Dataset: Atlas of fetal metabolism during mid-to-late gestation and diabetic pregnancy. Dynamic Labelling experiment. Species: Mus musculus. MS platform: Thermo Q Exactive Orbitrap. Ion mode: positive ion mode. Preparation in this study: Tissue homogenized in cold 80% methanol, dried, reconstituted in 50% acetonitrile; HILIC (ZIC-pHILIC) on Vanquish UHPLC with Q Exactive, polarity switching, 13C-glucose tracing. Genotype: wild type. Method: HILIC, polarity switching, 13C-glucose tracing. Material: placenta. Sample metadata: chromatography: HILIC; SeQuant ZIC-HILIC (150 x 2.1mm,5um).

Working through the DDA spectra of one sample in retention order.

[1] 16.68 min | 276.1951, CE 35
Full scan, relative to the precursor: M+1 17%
strong (over 15%): 234.1853 [C15H24NO+], 233.1899 [C16H25O+]
weak (up to 15%): 57.0706 [C4H9+], 177.1277 [C12H17O+]
Interpretation: Ion formula C17H26NO2+; adduct and structure open. (p = 0.99)

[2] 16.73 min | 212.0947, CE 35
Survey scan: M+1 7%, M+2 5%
strong (over 15%): 212.0950 [C7H18NO4S+ (precursor)]
weak (up to 15%): 90.0918 [C4H12NO+], 123.0112 [C3H7O3S+], 72.0814 [C4H10N+], 168.0688 [C5H14NO3S+], 58.0659 [C3H8N+], 164.0373 [C5H10NO3S+], 141.0211 [C3H9O4S+]
Interpretation: Ion formula C7H18NO4S+; adduct and structure open. (p = 1.00)

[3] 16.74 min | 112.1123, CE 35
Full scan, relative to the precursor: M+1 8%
strong (over 15%): 112.1123 [C7H14N+ (precursor)], 95.0859 [C7H11+]
weak (up to 15%): 95.0608, 67.0549 [C5H7+]
Interpretation: Ion formula C7H14N+; adduct and structure open. (p = 1.00)

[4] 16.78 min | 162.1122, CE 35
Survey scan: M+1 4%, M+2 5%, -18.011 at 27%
strong (over 15%): 162.1123 [C7H16NO3+ (precursor)], 103.0395 [C4H7O3+], 60.0814 [C3H10N+]
weak (up to 15%): 72.0814 [C4H10N+], 91.9189, 62.9269
Interpretation: Ion formula C7H16NO3+; adduct and structure open. (p = 1.00)

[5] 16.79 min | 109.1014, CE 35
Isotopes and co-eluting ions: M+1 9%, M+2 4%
strong (over 15%): 67.0549 [C5H7+], 109.1014 [C8H13+ (precursor)], 81.0705 [C6H9+]
weak (up to 15%): 107.0869, 54.9697
Interpretation: Ion formula C8H13+; adduct and structure open. (p = 0.99)

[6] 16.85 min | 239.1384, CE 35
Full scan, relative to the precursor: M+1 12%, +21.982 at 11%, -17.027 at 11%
strong (over 15%): 193.1334 [C11H17N2O+], 239.1380 [C12H19N2O3+ (precursor)], 165.1380 [C10H17N2+]
weak (up to 15%): 212.1281 [C11H18NO3+], 130.0630, 164.1081, 148.1118 [C10H14N+], 109.1433
Interpretation: Ion formula C12H19N2O3+; adduct and structure open. Class: Carboxylic acids and derivatives. (p = 0.98).
Candidates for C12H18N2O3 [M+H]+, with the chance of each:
O=C(O)C1C2CNCC(C2)C2CCCC(=O)N21, p=0.04
2-amino-6-(2-formyl-5-methylpyrrol-1-yl)hexanoic acid, Cc1ccc(C=O)n1CCCCC(N)C(=O)O (in silico), p=0.04
O=C(O)C1CC2(CN1)CC1(CCCC1)NC2=O, p=0.03
not listed, p=0.89

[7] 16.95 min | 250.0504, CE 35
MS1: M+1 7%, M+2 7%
strong (over 15%): 160.9669 [C3H6KO3S+], 250.0511 [C7H17KNO4S+ (precursor)], 221.0561, 78.0787, 170.1035
weak (up to 15%): 89.9587
Interpretation: Ion formula C7H17KNO4S+; adduct and structure open. This ion alone may not settle the call. (p = 0.96)

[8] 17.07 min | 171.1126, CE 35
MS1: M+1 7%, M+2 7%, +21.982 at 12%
strong (over 15%): 171.1127 [C8H15N2O2+ (precursor)], 125.1075 [C7H13N2+], 89.0714 [C3H9N2O+]
weak (up to 15%): 72.0450 [C3H6NO+], 83.0861 [C6H11+], 126.0913 [C7H12NO+], 154.0859 [C8H12NO2+], 142.0859 [C7H12NO2+]
Interpretation: Ion formula C8H15N2O2+; adduct and structure open. (p = 0.99)

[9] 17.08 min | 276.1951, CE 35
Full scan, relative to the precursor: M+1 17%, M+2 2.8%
strong (over 15%): 234.1851 [C15H24NO+]
weak (up to 15%): 233.1903 [C16H25O+], 57.0706 [C4H9+], 177.1265 [C12H17O+]
Interpretation: Ion formula C17H26NO2+; adduct and structure open. (p = 0.99)

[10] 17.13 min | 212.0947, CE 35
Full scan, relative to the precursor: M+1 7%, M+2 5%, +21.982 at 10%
strong (over 15%): 212.0950 [C7H18NO4S+ (precursor)]
weak (up to 15%): 90.0918 [C4H12NO+], 123.0112 [C3H7O3S+], 72.0814 [C4H10N+], 168.0688 [C5H14NO3S+], 58.0659 [C3H8N+], 164.0374 [C5H10NO3S+]
Interpretation: Ion formula C7H18NO4S+; adduct and structure open. Class: Organic sulfonic acids and derivatives. (p = 1.00)

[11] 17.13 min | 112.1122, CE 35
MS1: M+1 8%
strong (over 15%): 112.1123 [C7H14N+ (precursor)], 95.0859 [C7H11+]
weak (up to 15%): 95.0608, 67.0549 [C5H7+]
Interpretation: Ion formula C7H14N+; adduct and structure open. (p = 1.00)

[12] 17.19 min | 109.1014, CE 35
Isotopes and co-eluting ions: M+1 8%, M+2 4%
strong (over 15%): 67.0549 [C5H7+], 109.1015 [C8H13+ (precursor)], 81.0705 [C6H9+]
weak (up to 15%): 52.9259
Interpretation: Ion formula C8H13+; adduct and structure open. (p = 0.99)

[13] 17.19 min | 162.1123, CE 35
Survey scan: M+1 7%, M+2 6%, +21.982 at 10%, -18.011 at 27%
strong (over 15%): 162.1128 [C7H16NO3+ (precursor)], 60.0814 [C3H10N+], 103.0392 [C4H7O3+]
weak (up to 15%): 102.0916 [C5H12NO+], 121.9198, 89.9355
Interpretation: Ion formula C7H16NO3+; adduct and structure open. (p = 1.00)

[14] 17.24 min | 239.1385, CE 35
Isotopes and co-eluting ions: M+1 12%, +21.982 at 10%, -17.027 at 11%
strong (over 15%): 193.1337 [C11H17N2O+], 239.1388 [C12H19N2O3+ (precursor)], 165.1390 [C10H17N2+]
weak (up to 15%): 212.1280 [C11H18NO3+], 56.0502 [C3H6N+], 89.0600, 176.1074 [C11H14NO+], 62.0535, 137.1317 [C10H17+]
Interpretation: Ion formula C12H19N2O3+; adduct and structure open. Class: Carboxylic acids and derivatives. (p = 0.98).
Candidates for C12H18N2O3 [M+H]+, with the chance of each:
O=C(O)C1C2CNCC(C2)C2CCCC(=O)N21, p=0.04
2-amino-6-(2-formyl-5-methylpyrrol-1-yl)hexanoic acid, Cc1ccc(C=O)n1CCCCC(N)C(=O)O (in silico), p=0.04
O=C(O)C1CC2(CN1)CC1(CCCC1)NC2=O, p=0.03
not listed, p=0.89

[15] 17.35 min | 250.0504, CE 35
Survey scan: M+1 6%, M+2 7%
strong (over 15%): 160.9675 [C3H6KO3S+], 250.0513 [C7H17KNO4S+ (precursor)], 184.1553, 208.8363, 211.2543, 55.0396
Interpretation: Ion formula C7H17KNO4S+; adduct and structure open. This ion alone may not settle the call. (p = 0.96)

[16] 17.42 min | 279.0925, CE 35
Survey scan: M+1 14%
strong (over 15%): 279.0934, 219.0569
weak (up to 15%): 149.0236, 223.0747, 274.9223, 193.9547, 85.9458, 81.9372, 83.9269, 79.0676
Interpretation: No annotation.

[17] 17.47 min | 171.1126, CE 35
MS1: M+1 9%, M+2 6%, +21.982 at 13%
strong (over 15%): 171.1128 [C8H15N2O2+ (precursor)], 125.1075 [C7H13N2+], 89.0714 [C3H9N2O+]
weak (up to 15%): 72.0450 [C3H6NO+], 83.0860 [C6H11+], 154.0862 [C8H12NO2+], 114.0911 [C6H12NO+], 126.0916 [C7H12NO+], 142.0862 [C7H12NO2+]
Interpretation: Ion formula C8H15N2O2+; adduct and structure open. (p = 0.99)

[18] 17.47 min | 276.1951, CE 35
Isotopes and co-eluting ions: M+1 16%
strong (over 15%): 234.1852 [C15H24NO+], 233.1899 [C16H25O+]
weak (up to 15%): 177.1275 [C12H17O+], 57.0706 [C4H9+], 161.0960 [C11H13O+]
Interpretation: Ion formula C17H26NO2+; adduct and structure open. (p = 0.99)
